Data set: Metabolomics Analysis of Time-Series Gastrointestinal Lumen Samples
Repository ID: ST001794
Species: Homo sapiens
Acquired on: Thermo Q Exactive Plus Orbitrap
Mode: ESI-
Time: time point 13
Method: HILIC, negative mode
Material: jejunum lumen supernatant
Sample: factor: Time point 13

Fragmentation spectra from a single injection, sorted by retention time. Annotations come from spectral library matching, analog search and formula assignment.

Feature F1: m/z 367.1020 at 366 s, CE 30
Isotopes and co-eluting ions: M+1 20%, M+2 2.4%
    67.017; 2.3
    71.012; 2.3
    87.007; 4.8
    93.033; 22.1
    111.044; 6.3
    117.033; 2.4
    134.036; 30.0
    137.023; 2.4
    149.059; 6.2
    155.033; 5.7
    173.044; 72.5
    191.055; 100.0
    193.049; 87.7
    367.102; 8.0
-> Level 2: 3-O-Feruloylquinic acid | C17H20O9 | [M-H]- | COc1cc(C=CC(=O)OC2CC(O)(C(=O)O)CC(O)C2O)ccc1O A positional isomer or stereoisomer could give the same spectrum. Class: Organooxygen compounds.
Peak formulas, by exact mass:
- 367.102 = C17H19O9- precursor
- 193.049 = C10H9O4- (loss of C7H10O5)
- 191.055 = C7H11O6- quinate
- 173.044 = C7H9O5- (loss of C10H10O4)
- 155.033 = C7H7O4-
- 149.059 = C9H9O2-
- 137.023 = C7H5O3-
- 117.033 = C8H5O-
- 111.044 = C6H7O2-
- 93.033 = C6H5O-
- 87.007 = C3H3O3-
- 71.012 = C3H3O2-
- 67.017 = C4H3O-

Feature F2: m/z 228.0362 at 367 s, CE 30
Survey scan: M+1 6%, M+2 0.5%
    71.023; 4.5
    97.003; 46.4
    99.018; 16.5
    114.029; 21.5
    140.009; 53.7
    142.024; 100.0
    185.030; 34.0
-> Best ion formula, uncertain: C6H6N5O5-.
Peak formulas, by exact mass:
- 185.030 = C5H5N4O4- (loss of HNCO)
- 142.024 = C4H4N3O3- (loss of C2H2N2O2)
- 140.009 = C4H2N3O3- (loss of C2H4N2O2)
- 114.029 = C3H4N3O2- (loss of C3H2N2O3)
- 99.018 = C3H3N2O2- (loss of C3H3N3O3)
- 97.003 = C3HN2O2- (loss of C3H5N3O3)
- 71.023 = C2H3N2O- (loss of C4H3N3O4)

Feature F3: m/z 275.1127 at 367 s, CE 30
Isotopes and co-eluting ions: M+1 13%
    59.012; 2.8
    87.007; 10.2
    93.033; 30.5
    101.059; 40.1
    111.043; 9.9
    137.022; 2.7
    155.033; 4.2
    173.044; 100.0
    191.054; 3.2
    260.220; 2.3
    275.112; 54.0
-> Composition C12H19O7-; not identified further. Likely class: Organooxygen compounds.
Peak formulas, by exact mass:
- 275.112 = C12H19O7- precursor
- 173.044 = C7H9O5- (loss of C5H10O2)
- 155.033 = C7H7O4- (loss of C5H12O3)
- 111.043 = C6H7O2- (loss of C6H12O5)
- 101.059 = C5H9O2- (loss of C7H10O5)
- 93.033 = C6H5O- (loss of C6H14O6)
- 87.007 = C3H3O3- (loss of C9H16O4)

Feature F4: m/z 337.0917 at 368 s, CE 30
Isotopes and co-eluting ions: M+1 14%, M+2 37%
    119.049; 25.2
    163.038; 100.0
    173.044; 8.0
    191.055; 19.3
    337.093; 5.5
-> 1,3,4-trihydroxy-5-[(E)-3-(4-hydroxyphenyl)prop-2-enoyl]oxycyclohexane-1-carboxylic acid, C16H18O8, [M-H]-, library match (level 2). SMILES O=C(C=Cc1ccc(O)cc1)OC1CC(O)(C(=O)O)CC(O)C1O. Belongs to Organooxygen compounds.
Peak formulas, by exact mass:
- 337.093 = C16H17O8- precursor
- 191.055 = C7H11O6- quinate
- 173.044 = C7H9O5- (loss of C9H8O3)
- 163.038 = C9H7O3- coumarate
- 119.049 = C8H7O-

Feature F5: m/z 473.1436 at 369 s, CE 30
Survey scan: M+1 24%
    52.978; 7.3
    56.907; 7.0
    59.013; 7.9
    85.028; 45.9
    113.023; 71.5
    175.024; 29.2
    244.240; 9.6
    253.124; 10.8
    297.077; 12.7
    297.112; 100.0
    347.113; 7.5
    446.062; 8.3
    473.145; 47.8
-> Composition C24H25O10-; not identified further.
Peak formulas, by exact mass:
- 473.145 = C24H25O10- precursor
- 297.112 = C18H17O4- (loss of C6H8O6)
- 297.077 = C10H17O10- (loss of C14H8)
- 175.024 = C6H7O6-
- 113.023 = C5H5O3-
- 85.028 = C4H5O2-
- 59.013 = C2H3O2-

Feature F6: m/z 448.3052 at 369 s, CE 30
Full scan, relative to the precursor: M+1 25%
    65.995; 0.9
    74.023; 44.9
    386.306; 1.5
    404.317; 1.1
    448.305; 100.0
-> Composition C26H42NO5-; not identified further. Likely class: Steroids and steroid derivatives.
Peak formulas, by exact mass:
- 448.305 = C26H42NO5- precursor
- 74.023 = C2H4NO2-

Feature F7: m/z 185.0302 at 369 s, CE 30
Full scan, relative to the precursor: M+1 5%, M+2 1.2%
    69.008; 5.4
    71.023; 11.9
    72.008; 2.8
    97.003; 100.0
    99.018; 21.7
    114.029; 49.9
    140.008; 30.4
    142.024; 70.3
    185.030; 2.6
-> Best ion formula, uncertain: C5H5N4O4-.
Peak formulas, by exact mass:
- 185.030 = C5H5N4O4- precursor
- 142.024 = C4H4N3O3- (loss of HNCO)
- 140.008 = C4H2N3O3- (loss of CH3NO)
- 114.029 = C3H4N3O2- (loss of C2HNO2)
- 99.018 = C3H3N2O2- (loss of C2H2N2O2)
- 97.003 = C3HN2O2- (loss of C2H4N2O2)
- 71.023 = C2H3N2O- (loss of C3H2N2O3)
- 69.008 = C2HN2O- (loss of C3H4N2O3)

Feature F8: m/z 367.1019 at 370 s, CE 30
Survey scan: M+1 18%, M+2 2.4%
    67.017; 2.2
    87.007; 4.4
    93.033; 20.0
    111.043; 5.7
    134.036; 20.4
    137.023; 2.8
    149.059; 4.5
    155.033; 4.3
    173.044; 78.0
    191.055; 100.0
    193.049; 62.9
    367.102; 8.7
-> Level 2: 3-O-Feruloylquinic acid | C17H20O9 | [M-H]- | O=C(C=Cc1ccc(O)c(OC)c1)OC1CC(O)(C(=O)O)CC(O)C1O. Class: Organic oxygen compounds / Organooxygen compounds.
Peak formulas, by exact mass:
- 367.102 = C17H19O9- precursor
- 193.049 = C10H9O4- (loss of C7H10O5)
- 191.055 = C7H11O6- quinate
- 173.044 = C7H9O5- (loss of C10H10O4)
- 155.033 = C7H7O4-
- 149.059 = C9H9O2-
- 137.023 = C7H5O3-
- 111.043 = C6H7O2-
- 93.033 = C6H5O-
- 87.007 = C3H3O3-
- 67.017 = C4H3O-

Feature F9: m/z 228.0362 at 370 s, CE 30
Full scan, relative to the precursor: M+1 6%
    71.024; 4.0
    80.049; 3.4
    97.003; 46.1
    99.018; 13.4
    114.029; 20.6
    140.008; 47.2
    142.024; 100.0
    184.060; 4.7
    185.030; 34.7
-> Best ion formula, uncertain: C6H6N5O5-.
Peak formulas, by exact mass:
- 185.030 = C5H5N4O4- (loss of HNCO)
- 142.024 = C4H4N3O3- (loss of C2H2N2O2)
- 140.008 = C4H2N3O3- (loss of C2H4N2O2)
- 114.029 = C3H4N3O2- (loss of C3H2N2O3)
- 99.018 = C3H3N2O2- (loss of C3H3N3O3)
- 97.003 = C3HN2O2- (loss of C3H5N3O3)

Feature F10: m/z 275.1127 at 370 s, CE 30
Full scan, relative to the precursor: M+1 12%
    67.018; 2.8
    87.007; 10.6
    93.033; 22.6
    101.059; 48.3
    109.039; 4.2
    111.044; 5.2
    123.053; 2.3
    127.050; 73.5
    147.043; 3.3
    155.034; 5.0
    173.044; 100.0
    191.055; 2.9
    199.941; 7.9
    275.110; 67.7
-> Composition C12H19O7-; not identified further. Likely class: Organooxygen compounds.
Peak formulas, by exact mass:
- 275.110 = C12H19O7- precursor
- 173.044 = C7H9O5- (loss of C5H10O2)
- 155.034 = C7H7O4- (loss of C5H12O3)
- 111.044 = C6H7O2- (loss of C6H12O5)
- 101.059 = C5H9O2- (loss of C7H10O5)
- 93.033 = C6H5O- (loss of C6H14O6)
- 87.007 = C3H3O3- (loss of C9H16O4)

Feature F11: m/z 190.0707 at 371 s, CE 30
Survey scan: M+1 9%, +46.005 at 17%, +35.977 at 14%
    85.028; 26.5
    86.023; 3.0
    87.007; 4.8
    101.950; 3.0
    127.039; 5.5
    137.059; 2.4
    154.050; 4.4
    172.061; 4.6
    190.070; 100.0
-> Likely formula C7H13NO5 ([M-H]-, ion C7H12NO5-).
Peak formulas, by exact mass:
- 190.070 = C7H12NO5- precursor
- 172.061 = C7H10NO4- (loss of H2O)
- 154.050 = C7H8NO3- (loss of 2 H2O)
- 127.039 = C6H7O3- (loss of CH5NO2)
- 87.007 = C3H3O3- (loss of C4H9NO2)
- 86.023 = C3H4NO2- (loss of C4H8O3)
- 85.028 = C4H5O2- (loss of C3H7NO3)

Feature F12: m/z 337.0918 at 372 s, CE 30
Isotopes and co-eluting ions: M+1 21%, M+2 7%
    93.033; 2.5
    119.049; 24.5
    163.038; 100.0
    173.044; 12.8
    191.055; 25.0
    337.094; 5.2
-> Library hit: 1,3,4-trihydroxy-5-[(E)-3-(4-hydroxyphenyl)prop-2-enoyl]oxycyclohexane-1-carboxylic acid; C16H18O8; [M-H]-; O=C(C=Cc1ccc(O)cc1)OC1CC(O)(C(=O)O)CC(O)C1O. Compound class: Organic oxygen compounds > Organooxygen compounds.
Peak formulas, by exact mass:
- 191.055 = C7H11O6- quinate
- 173.044 = C7H9O5- (loss of C9H8O3)
- 163.038 = C9H7O3- coumarate
- 119.049 = C8H7O-

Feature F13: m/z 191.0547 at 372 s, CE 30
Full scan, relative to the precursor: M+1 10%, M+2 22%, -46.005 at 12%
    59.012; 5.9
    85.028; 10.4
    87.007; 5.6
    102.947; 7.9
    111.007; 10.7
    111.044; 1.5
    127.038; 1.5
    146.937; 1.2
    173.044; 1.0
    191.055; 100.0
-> Composition C7H11O6-; not identified further. Likely class: Organooxygen compounds.
Peak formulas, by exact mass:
- 191.055 = C7H11O6- precursor
- 173.044 = C7H9O5- (loss of H2O)
- 127.038 = C6H7O3- (loss of CH2O2 + H2O)
- 111.044 = C6H7O2- (loss of CH4O4)
- 111.007 = C5H3O3- (loss of C2H8O3)
- 87.007 = C3H3O3- (loss of C4H8O3)
- 85.028 = C4H5O2- (loss of C3H6O4)
- 59.012 = C2H3O2- (loss of C5H8O4)

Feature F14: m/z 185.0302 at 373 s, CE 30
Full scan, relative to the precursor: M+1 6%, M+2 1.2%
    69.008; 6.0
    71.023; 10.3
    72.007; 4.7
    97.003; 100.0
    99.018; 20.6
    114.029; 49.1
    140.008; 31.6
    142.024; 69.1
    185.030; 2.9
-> Best ion formula, uncertain: C5H5N4O4-.
Peak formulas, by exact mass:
- 185.030 = C5H5N4O4- precursor
- 142.024 = C4H4N3O3- (loss of HNCO)
- 140.008 = C4H2N3O3- (loss of CH3NO)
- 114.029 = C3H4N3O2- (loss of C2HNO2)
- 99.018 = C3H3N2O2- (loss of C2H2N2O2)
- 97.003 = C3HN2O2- (loss of C2H4N2O2)
- 72.007 = C2H2NO2- (loss of C3H3N3O2)
- 71.023 = C2H3N2O- (loss of C3H2N2O3)
- 69.008 = C2HN2O- (loss of C3H4N2O3)

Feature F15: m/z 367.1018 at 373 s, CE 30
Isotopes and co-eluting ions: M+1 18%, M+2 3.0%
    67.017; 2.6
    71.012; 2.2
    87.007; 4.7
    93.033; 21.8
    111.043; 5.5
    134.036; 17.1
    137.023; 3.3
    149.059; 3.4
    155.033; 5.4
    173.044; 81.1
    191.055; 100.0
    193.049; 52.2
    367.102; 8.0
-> C17H20O9, seen as [M-H]-. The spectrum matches 3-O-Feruloylquinic acid, COc1cc(C=CC(=O)OC2CC(O)(C(=O)O)CC(O)C2O)ccc1O (MSI level 2). Belongs to Organic oxygen compounds > Organooxygen compounds.
Peak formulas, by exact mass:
- 367.102 = C17H19O9- precursor
- 193.049 = C10H9O4- (loss of C7H10O5)
- 191.055 = C7H11O6- quinate
- 173.044 = C7H9O5- (loss of C10H10O4)
- 155.033 = C7H7O4-
- 149.059 = C9H9O2-
- 137.023 = C7H5O3-
- 111.043 = C6H7O2-
- 93.033 = C6H5O-
- 87.007 = C3H3O3-
- 71.012 = C3H3O2-
- 67.017 = C4H3O-

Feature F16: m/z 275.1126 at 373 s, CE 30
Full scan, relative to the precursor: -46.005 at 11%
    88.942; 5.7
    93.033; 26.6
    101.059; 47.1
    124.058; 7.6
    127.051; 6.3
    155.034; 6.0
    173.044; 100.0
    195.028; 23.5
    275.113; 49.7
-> Composition C12H19O7-; not identified further. Likely class: Organooxygen compounds.
Peak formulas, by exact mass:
- 275.113 = C12H19O7- precursor
- 195.028 = C9H7O5- (loss of C3H12O2)
- 173.044 = C7H9O5- (loss of C5H10O2)
- 155.034 = C7H7O4- (loss of C5H12O3)
- 101.059 = C5H9O2- (loss of C7H10O5)
- 93.033 = C6H5O- (loss of C6H14O6)

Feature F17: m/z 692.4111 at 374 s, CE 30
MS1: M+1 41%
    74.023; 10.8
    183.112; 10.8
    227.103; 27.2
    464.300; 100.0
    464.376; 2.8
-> No confident match or formula.

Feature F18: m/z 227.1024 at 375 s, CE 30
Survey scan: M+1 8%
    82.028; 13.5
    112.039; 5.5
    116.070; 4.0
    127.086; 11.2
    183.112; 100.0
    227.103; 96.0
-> Composition C10H15N2O4-; not identified further. Likely class: Carboxylic acids and derivatives.
Peak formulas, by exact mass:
- 227.103 = C10H15N2O4- precursor
- 183.112 = C9H15N2O2- (loss of CO2)
- 127.086 = C6H11N2O- (loss of C4H4O3)
- 116.070 = C5H10NO2- (loss of C5H5NO2)
- 112.039 = C5H6NO2- (loss of C5H9NO2)
- 82.028 = C4H4NO- (loss of C6H11NO3)

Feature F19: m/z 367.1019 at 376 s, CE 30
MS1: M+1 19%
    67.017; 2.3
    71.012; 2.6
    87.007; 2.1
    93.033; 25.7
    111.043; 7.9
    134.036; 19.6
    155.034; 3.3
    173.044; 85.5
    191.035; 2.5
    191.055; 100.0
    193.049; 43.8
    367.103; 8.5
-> Putatively 3-O-Feruloylquinic acid (C17H20O9, [M-H]-): COc1cc(C=CC(=O)OC2CC(O)(C(=O)O)CC(O)C2O)ccc1O Stereochemistry is not determined. (Organic oxygen compounds / Organooxygen compounds).
Peak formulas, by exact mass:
- 367.103 = C17H19O9- precursor
- 193.049 = C10H9O4- (loss of C7H10O5)
- 191.055 = C7H11O6- quinate
- 173.044 = C7H9O5- (loss of C10H10O4)
- 155.034 = C7H7O4-
- 111.043 = C6H7O2-
- 93.033 = C6H5O-
- 87.007 = C3H3O3-
- 71.012 = C3H3O2-
- 67.017 = C4H3O-

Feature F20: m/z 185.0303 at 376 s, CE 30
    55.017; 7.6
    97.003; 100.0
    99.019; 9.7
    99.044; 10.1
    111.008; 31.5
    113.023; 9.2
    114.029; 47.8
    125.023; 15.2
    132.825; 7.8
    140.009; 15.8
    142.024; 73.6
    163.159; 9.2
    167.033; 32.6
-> Best ion formula, uncertain: C5H5N4O4-.
Peak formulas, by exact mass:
- 142.024 = C4H4N3O3- (loss of HNCO)
- 140.009 = C4H2N3O3- (loss of CH3NO)
- 114.029 = C3H4N3O2- (loss of C2HNO2)
- 99.019 = C3H3N2O2- (loss of C2H2N2O2)
- 97.003 = C3HN2O2- (loss of C2H4N2O2)
- 55.017 = C3H3O- (loss of C2H2N4O3)

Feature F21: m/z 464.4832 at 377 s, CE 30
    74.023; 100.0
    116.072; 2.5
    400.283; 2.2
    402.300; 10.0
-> Unassigned.

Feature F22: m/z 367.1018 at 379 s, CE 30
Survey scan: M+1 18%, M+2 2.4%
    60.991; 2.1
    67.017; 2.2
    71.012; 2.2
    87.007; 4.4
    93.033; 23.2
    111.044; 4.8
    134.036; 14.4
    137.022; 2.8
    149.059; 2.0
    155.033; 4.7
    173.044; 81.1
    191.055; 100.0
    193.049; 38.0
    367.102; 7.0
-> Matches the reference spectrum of 3-O-Feruloylquinic acid. Formula C17H20O9, ion [M-H]-, structure COc1cc(C=CC(=O)OC2CC(O)(C(=O)O)CC(O)C2O)ccc1O. Compound class: Organic oxygen compounds / Organooxygen compounds.
Peak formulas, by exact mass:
- 367.102 = C17H19O9- precursor
- 193.049 = C10H9O4- (loss of C7H10O5)
- 191.055 = C7H11O6- quinate
- 173.044 = C7H9O5- (loss of C10H10O4)
- 155.033 = C7H7O4-
- 149.059 = C9H9O2-
- 137.022 = C7H5O3-
- 111.044 = C6H7O2-
- 93.033 = C6H5O-
- 87.007 = C3H3O3-
- 71.012 = C3H3O2-
- 67.017 = C4H3O-
- 60.991 = CHO3-
